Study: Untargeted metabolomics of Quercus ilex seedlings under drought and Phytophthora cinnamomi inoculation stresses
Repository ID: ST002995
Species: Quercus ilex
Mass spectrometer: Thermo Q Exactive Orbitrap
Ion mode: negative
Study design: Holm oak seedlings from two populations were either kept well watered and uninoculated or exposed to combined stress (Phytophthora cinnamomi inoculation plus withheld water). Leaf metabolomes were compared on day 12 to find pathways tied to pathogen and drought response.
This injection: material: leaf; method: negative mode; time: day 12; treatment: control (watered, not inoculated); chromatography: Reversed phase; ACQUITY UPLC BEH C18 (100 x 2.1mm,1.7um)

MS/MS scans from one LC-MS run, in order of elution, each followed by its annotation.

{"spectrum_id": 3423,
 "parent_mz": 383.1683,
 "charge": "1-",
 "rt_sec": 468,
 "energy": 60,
 "peaks": [[68.9958, 100.00, "CF3-"], [110.9759, 2.82], [112.9857, 40.09, "C2F3O2-"], [365.1916, 2.41]]}
Interpretation: The ion is C17H26F3O6-. Another ion of the same compound would help confirm this. Confidence 0.98.

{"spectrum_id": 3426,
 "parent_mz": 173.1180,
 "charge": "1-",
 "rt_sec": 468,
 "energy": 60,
 "peaks": [[59.0139, 100.00, "C2H3O2-"], [67.0189, 4.29, "C4H3O-"], [68.9956, 2.67], [93.0347, 8.59, "C6H5O-"], [112.9862, 2.24], [127.1129, 2.06], [173.1182, 14.53, "C9H17O3- precursor"]]}
Interpretation: Best ion formula, uncertain: C9H17O3-. Confidence 0.73.

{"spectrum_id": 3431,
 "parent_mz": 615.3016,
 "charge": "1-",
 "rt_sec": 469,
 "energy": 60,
 "peaks": [[59.0139, 100.00, "C2H3O2-"], [73.0295, 28.71, "C3H5O2-"], [83.0139, 23.77, "C4H3O2-"], [101.0245, 13.93, "C4H5O3-"], [183.1027, 58.30, "C10H15O3-"], [227.0349, 15.93, "C13H7O4-"], [227.1290, 43.48, "C12H19O4-"], [269.1397, 13.93, "C14H21O5-"], [284.0327, 11.49, "C15H8O6-•"], [287.1501, 61.72, "C14H23O6-"]]}
Interpretation: Best ion formula, uncertain: C30H47O13-. Confidence 0.78.

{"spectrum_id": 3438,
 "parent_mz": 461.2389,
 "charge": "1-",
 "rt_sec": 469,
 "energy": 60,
 "peaks": [[57.0346, 14.34, "C3H5O-"], [59.0139, 36.82, "C2H3O2-"], [71.0139, 35.18, "C3H3O2-"], [85.0295, 11.51, "C4H5O2-"], [89.0246, 12.46, "C3H5O3-"], [101.0247, 18.41, "C4H5O3-"], [113.0245, 11.94, "C5H5O3-"], [217.1597, 11.68], [253.1811, 100.00, "C15H25O3-"], [415.2336, 72.46, "C21H35O8-"]]}
Interpretation: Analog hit: icariside B5 | CC1=CC(=O)CC(C)(C)C1(O)CCC(C)OC1OC(CO)C(O)C(O)C1O | [M+HCOO]- | delta +28.0313 | +C2H4. Likely C21H36O8, observed as [M+HCOO]-. The formula is firmer than the structure.

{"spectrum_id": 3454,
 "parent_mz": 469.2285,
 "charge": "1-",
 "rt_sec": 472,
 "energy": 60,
 "peaks": [[59.0139, 61.04, "C2H3O2-"], [71.0139, 55.57, "C3H3O2-"], [73.0294, 26.05, "C3H5O2-"], [83.0140, 19.86, "C4H3O2-"], [85.0294, 30.69, "C4H5O2-"], [99.0089, 12.87, "C4H3O3-"], [101.0245, 51.12, "C4H5O3-"], [161.0453, 27.81, "C6H9O5-"], [291.1818, 100.00, "C14H27O6-"], [423.2239, 35.18, "C19H35O10-"]]}
Interpretation: [M+HCOO]- of 2-octoxy-6-[[(2S,3R,4S,5R)-3,4,5-trihydroxyoxan-2-yl]oxymethyl]oxane-3,4,5-triol (C19H36O10); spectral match. CCCCCCCCOC1OC(COC2OCC(O)C(O)C2O)C(O)C(O)C1O Stereochemistry is not determined.

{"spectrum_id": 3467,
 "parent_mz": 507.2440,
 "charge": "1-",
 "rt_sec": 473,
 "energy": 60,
 "peaks": [[59.0139, 100.00, "C2H3O2-"], [71.0139, 40.31, "C3H3O2-"], [73.0296, 35.08, "C3H5O2-"], [85.0294, 13.60, "C4H5O2-"], [89.0245, 27.39, "C3H5O3-"], [101.0244, 51.42, "C4H5O3-"], [103.0402, 13.48, "C4H7O3-"], [119.0354, 17.49, "C4H7O4-"], [163.0612, 29.79, "C6H11O5-"], [205.0721, 31.40, "C8H13O6-"]]}
Interpretation: Level 3: related to the [M+HCOO]- ion of 7-Hydroxy-3,7-dimethyl-3-octen-1-yl 6-O-(6-deoxy-alpha-L-mannopyranosyl)-beta-D-glucopyranoside, CC(=CCCC(C)(C)O)CCOC1OC(COC2OC(C)C(O)C(O)C2O)C(O)C(O)C1O, with -H2O (-18.0106 Da). That gives C23H39O12-. The scaffold is a hypothesis.

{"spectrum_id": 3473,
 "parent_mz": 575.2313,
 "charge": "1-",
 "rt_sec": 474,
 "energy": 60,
 "peaks": [[59.0139, 6.66, "C2H3O2-"], [68.9958, 100.00, "CF3-"], [78.9592, 3.18], [112.9858, 66.70, "C2F3O2-"], [141.0492, 2.62], [170.9675, 2.57], [173.8999, 2.74], [212.2702, 2.65]]}
Interpretation: The ion is C24H38F3O12-. Another ion of the same compound would help confirm this. Confidence 0.96.

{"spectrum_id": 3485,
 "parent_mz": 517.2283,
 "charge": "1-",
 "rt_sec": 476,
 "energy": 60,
 "peaks": [[59.0139, 100.00, "C2H3O2-"], [71.0139, 36.35, "C3H3O2-"], [73.0295, 18.55, "C3H5O2-"], [85.0297, 17.03, "C4H5O2-"], [101.0244, 27.22, "C4H5O3-"], [113.0243, 13.32, "C5H5O3-"], [161.0457, 10.17, "C6H9O5-"], [327.1456, 10.69, "C16H23O7-"], [345.1563, 21.07, "C16H25O8-"], [387.1674, 15.52]]}
Interpretation: The ion is C24H37O12-. Confidence 0.99.

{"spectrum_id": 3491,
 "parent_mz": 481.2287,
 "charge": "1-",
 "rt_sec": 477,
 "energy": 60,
 "peaks": [[59.0139, 100.00, "C2H3O2-"], [71.0139, 45.65, "C3H3O2-"], [73.0295, 19.35, "C3H5O2-"], [89.0245, 71.58, "C3H5O3-"], [99.0087, 21.00, "C4H3O3-"], [101.0245, 28.47, "C4H5O3-"], [119.0353, 12.12, "C4H7O4-"], [131.0349, 14.10, "C5H7O4-"], [149.0455, 34.28, "C5H9O5-"], [191.0564, 15.87, "C7H11O6-"]]}
Interpretation: The ion is C21H37O12-. Confidence 1.00.

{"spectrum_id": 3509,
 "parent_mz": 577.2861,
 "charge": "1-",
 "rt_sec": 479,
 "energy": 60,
 "peaks": [[57.0346, 96.73, "C3H5O-"], [59.0139, 100.00, "C2H3O2-"], [71.0138, 44.46, "C3H3O2-"], [73.0295, 17.63, "C3H5O2-"], [85.0296, 15.03, "C4H5O2-"], [101.0243, 28.05, "C4H5O3-"], [161.0458, 35.45, "C6H9O5-"], [163.0765, 62.89, "C10H11O2-"], [233.1191, 16.36, "C14H17O3-"], [399.2382, 31.03, "C21H35O7-"]]}
Interpretation: The ion is C27H45O13-. Confidence 0.99.

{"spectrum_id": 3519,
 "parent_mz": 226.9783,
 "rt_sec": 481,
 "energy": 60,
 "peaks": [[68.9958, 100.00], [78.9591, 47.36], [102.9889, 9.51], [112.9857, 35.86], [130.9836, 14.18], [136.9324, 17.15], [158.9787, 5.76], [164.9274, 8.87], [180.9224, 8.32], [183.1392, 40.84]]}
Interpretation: No confident match or formula.

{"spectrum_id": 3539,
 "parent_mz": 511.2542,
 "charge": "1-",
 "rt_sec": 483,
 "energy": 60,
 "peaks": [[59.0139, 100.00, "C2H3O2-"], [68.9957, 50.98], [71.0140, 84.23, "C3H3O2-"], [85.0296, 41.38, "C4H5O2-"], [101.0244, 48.63, "C4H5O3-"], [112.9856, 33.50], [153.0923, 77.00, "C9H13O2-"], [181.0871, 65.87, "C10H13O3-"], [183.1027, 45.61, "C10H15O3-"], [345.1550, 87.26, "C16H25O8-"]]}
Interpretation: C26H39O10-; most likely C26H40O10 as [M-H]-. No structure assigned. Confidence 0.96.

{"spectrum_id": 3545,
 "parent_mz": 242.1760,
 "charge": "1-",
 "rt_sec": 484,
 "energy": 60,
 "peaks": [[68.9957, 2.49], [78.9591, 14.53], [146.9610, 1.80], [151.8967, 3.12], [174.9571, 1.84], [181.1599, 25.59, "C12H21O-"], [198.1868, 2.06, "C12H24NO-"], [224.1664, 5.82, "C13H22NO2-"], [225.1498, 47.58, "C13H21O3-"], [242.1764, 100.00, "C13H24NO3- precursor"]]}
Interpretation: C13H24NO3-; most likely C13H25NO3 as [M-H]-. No structure assigned. Confidence 0.97.
Structure candidates for C13H25NO3 [M-H]-, most likely first: 13-amino-13-oxotridecanoic acid, NC(=O)CCCCCCCCCCCC(=O)O (in silico): 17%; not listed: 83%

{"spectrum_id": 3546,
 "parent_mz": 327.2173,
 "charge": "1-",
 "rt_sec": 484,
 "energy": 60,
 "peaks": [[85.0296, 13.20, "C4H5O2-"], [97.0658, 11.08, "C6H9O-"], [171.1028, 21.68, "C9H15O3-"], [183.1388, 6.48, "C11H19O2-"], [211.1342, 57.37, "C12H19O3-"], [221.1180, 13.28], [229.1446, 45.02, "C12H21O4-"], [239.1280, 7.77], [291.1968, 14.25, "C18H27O3-"], [327.2179, 100.00, "C18H31O5- precursor"]]}
Interpretation: C18H32O5, seen as [M-H]-: FA 18:2;O3.

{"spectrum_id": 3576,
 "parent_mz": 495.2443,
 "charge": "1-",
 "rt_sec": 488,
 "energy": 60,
 "peaks": [[59.0139, 87.45, "C2H3O2-"], [71.0137, 53.27, "C3H3O2-"], [73.0296, 28.78, "C3H5O2-"], [85.0293, 36.28, "C4H5O2-"], [89.0245, 18.18, "C3H5O3-"], [101.0246, 57.23, "C4H5O3-"], [113.0244, 22.97, "C5H5O3-"], [161.0460, 24.57, "C6H9O5-"], [317.1977, 100.00, "C16H29O6-"], [449.2393, 36.65, "C21H37O10-"]]}
Interpretation: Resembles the [M+HCOO]- spectrum of Linalyl beta-vicianoside (C=CC(C)(CCC=C(C)C)OC1OC(COC2OCC(O)C(O)C2O)C(O)C(O)C1O, m/z 493.2291); the precursor differs by +H2. That gives C21H38O10 ([M+HCOO]-). The scaffold is a hypothesis.

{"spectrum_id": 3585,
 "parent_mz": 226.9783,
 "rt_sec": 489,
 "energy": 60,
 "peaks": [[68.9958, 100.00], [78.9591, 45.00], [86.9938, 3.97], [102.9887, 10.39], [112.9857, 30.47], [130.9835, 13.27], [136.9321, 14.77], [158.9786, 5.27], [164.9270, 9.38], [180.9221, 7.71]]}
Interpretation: Unassigned.

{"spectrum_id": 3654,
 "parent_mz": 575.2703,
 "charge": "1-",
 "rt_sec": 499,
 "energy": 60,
 "peaks": [[59.0139, 100.00, "C2H3O2-"], [71.0138, 72.27, "C3H3O2-"], [73.0293, 28.17, "C3H5O2-"], [89.0245, 72.75, "C3H5O3-"], [99.0089, 27.91, "C4H3O3-"], [101.0243, 38.18, "C4H5O3-"], [149.0455, 49.93, "C5H9O5-"], [161.0450, 19.34, "C6H9O5-"], [397.2231, 13.11, "C21H33O7-"], [529.2649, 16.66, "C26H41O11-"]]}
Interpretation: The ion is C27H43O13-. Confidence 1.00.

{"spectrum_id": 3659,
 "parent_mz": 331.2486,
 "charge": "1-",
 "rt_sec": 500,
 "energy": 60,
 "peaks": [[58.0060, 0.94], [125.0972, 2.00, "C8H13O-"], [127.1129, 9.05, "C8H15O-"], [155.1075, 2.67, "C9H15O2-"], [157.1236, 3.90, "C9H17O2-"], [171.1029, 2.48, "C9H15O3-"], [201.1136, 0.92, "C10H17O4-"], [313.2385, 4.31, "C18H33O4-"], [329.2316, 2.29], [331.2492, 100.00, "C18H35O5- precursor"]]}
Interpretation: The ion is C18H35O5-. Confidence 1.00.

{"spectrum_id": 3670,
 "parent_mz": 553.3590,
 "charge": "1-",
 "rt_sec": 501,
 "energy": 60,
 "peaks": [[59.0138, 61.23, "C2H3O2-"], [68.9957, 31.13], [71.0139, 100.00, "C3H3O2-"], [73.0296, 29.25, "C3H5O2-"], [85.0295, 52.98, "C4H5O2-"], [89.0246, 40.28, "C3H5O3-"], [101.0247, 75.05, "C4H5O3-"], [113.0247, 59.28, "C5H5O3-"], [161.0456, 39.04, "C6H9O5-"], [507.3484, 93.75]]}
Interpretation: The ion is C27H53O11-. Confidence 1.00.

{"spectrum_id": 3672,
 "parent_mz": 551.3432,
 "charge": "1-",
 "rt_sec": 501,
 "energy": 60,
 "peaks": [[59.0140, 85.74, "C2H3O2-"], [71.0139, 100.00, "C3H3O2-"], [73.0294, 29.20, "C3H5O2-"], [85.0294, 47.75, "C4H5O2-"], [89.0243, 40.55, "C3H5O3-"], [95.0140, 20.14, "C5H3O2-"], [101.0243, 70.65, "C4H5O3-"], [113.0246, 61.77, "C5H5O3-"], [161.0456, 69.48, "C6H9O5-"], [505.3392, 81.84, "C26H49O9-"]]}
Interpretation: The ion is C27H51O11-. Confidence 1.00.

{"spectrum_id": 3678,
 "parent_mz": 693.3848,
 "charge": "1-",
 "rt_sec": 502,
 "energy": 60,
 "peaks": [[67.9559, 3.81], [71.0137, 3.44], [78.9588, 3.81], [409.3111, 7.93, "C28H41O2-"], [473.3277, 100.00, "C29H45O5-"], [481.2086, 5.16, "C24H33O10-"]]}
Interpretation: The ion is C37H57O12-. Confidence 0.99.

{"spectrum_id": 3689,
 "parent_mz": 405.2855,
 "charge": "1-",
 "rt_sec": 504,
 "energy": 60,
 "peaks": [[68.9955, 7.25], [78.9589, 12.90], [97.0658, 26.68, "C6H9O-"], [172.8866, 19.18], [199.1703, 15.36, "C12H23O2-"], [200.9678, 8.20], [207.1397, 10.47, "C13H19O2-"], [218.2120, 9.91], [243.1970, 100.00, "C14H27O3-"], [359.2809, 12.93, "C20H39O5-"]]}
Interpretation: The ion is C21H41O7-. Confidence 0.97.

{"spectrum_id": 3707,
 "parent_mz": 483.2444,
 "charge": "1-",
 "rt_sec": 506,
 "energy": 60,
 "peaks": [[59.0139, 53.91, "C2H3O2-"], [71.0139, 57.96, "C3H3O2-"], [73.0295, 24.18, "C3H5O2-"], [83.0138, 17.86, "C4H3O2-"], [85.0295, 23.49, "C4H5O2-"], [101.0244, 49.17, "C4H5O3-"], [113.0247, 15.55, "C5H5O3-"], [161.0454, 25.42, "C6H9O5-"], [305.1978, 100.00, "C15H29O6-"], [437.2395, 34.08, "C20H37O10-"]]}
Interpretation: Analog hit: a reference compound | CCCOC1OC(CO)C(O)C(O)C1OC1OCC(O)C(O)C1O | [M+HCOO]- | delta +84.0939 | +C6H12. Likely C20H38O10, observed as [M+HCOO]-. The scaffold is a hypothesis.

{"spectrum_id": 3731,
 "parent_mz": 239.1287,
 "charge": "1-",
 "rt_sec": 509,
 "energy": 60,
 "peaks": [[74.9907, 18.33], [78.9590, 15.25], [95.0503, 9.89, "C6H7O-"], [102.9569, 16.70], [139.0403, 36.01, "C7H7O3-"], [154.0636, 28.64, "C8H10O3-•"], [167.1446, 9.82, "C11H19O-"], [179.1080, 10.12, "C11H15O2-"], [195.1391, 100.00, "C12H19O2-"], [223.0284, 34.86]]}
Interpretation: The ion is C13H19O4-. Confidence 1.00.

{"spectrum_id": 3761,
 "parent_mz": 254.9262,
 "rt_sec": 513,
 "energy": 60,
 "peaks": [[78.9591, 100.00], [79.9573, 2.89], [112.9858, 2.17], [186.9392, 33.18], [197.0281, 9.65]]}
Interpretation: Unassigned.

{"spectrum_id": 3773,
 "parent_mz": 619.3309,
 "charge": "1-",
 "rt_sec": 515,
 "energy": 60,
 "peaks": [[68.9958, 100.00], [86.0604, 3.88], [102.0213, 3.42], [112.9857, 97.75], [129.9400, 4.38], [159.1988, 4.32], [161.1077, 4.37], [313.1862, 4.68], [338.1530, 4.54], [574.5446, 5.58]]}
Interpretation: Unassigned.

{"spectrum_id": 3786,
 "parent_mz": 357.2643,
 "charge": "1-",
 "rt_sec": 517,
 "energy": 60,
 "peaks": [[57.0346, 91.94, "C3H5O-"], [71.0503, 93.46, "C4H7O-"], [97.0658, 28.15, "C6H9O-"], [99.0822, 14.71, "C6H11O-"], [139.1135, 54.79, "C9H15O-"], [153.1286, 26.46, "C10H17O-"], [157.1232, 100.00, "C9H17O2-"], [171.1387, 62.21, "C10H19O2-"], [313.2753, 94.58, "C19H37O3-"], [357.2657, 44.36, "C20H37O5- precursor"]]}
Interpretation: C20H37O5-; most likely C20H38O5 as [M-H]-. No structure assigned. Confidence 0.95.

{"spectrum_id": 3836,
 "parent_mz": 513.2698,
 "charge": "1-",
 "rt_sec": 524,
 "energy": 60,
 "peaks": [[59.0139, 100.00, "C2H3O2-"], [68.9956, 11.24], [71.0138, 30.59, "C3H3O2-"], [73.0294, 21.73, "C3H5O2-"], [85.0295, 12.18, "C4H5O2-"], [89.0246, 15.16, "C3H5O3-"], [101.0242, 29.30, "C4H5O3-"], [113.0244, 16.44, "C5H5O3-"], [345.1574, 20.32], [387.1661, 15.26, "C18H27O9-"]]}
Interpretation: C26H41O10-; most likely C26H42O10 as [M-H]-. No structure assigned. Confidence 0.95.

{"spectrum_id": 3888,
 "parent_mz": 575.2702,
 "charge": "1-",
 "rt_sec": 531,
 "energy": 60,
 "peaks": [[59.0139, 82.67, "C2H3O2-"], [71.0138, 63.77, "C3H3O2-"], [73.0295, 18.48, "C3H5O2-"], [89.0243, 66.11, "C3H5O3-"], [125.0245, 30.08, "C6H5O3-"], [149.0465, 22.79, "C5H9O5-"], [233.0672, 21.04, "C9H13O7-"], [235.1699, 100.00, "C15H23O2-"], [283.7915, 20.13], [293.0895, 29.32]]}
Interpretation: The ion is C27H43O13-. Class: Prenol lipids. Confidence 0.99.

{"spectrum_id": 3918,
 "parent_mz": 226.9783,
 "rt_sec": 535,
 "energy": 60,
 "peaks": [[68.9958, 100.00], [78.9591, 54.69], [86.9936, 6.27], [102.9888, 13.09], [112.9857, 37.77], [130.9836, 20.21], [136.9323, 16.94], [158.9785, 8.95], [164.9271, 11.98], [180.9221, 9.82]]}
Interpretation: No confident match or formula.
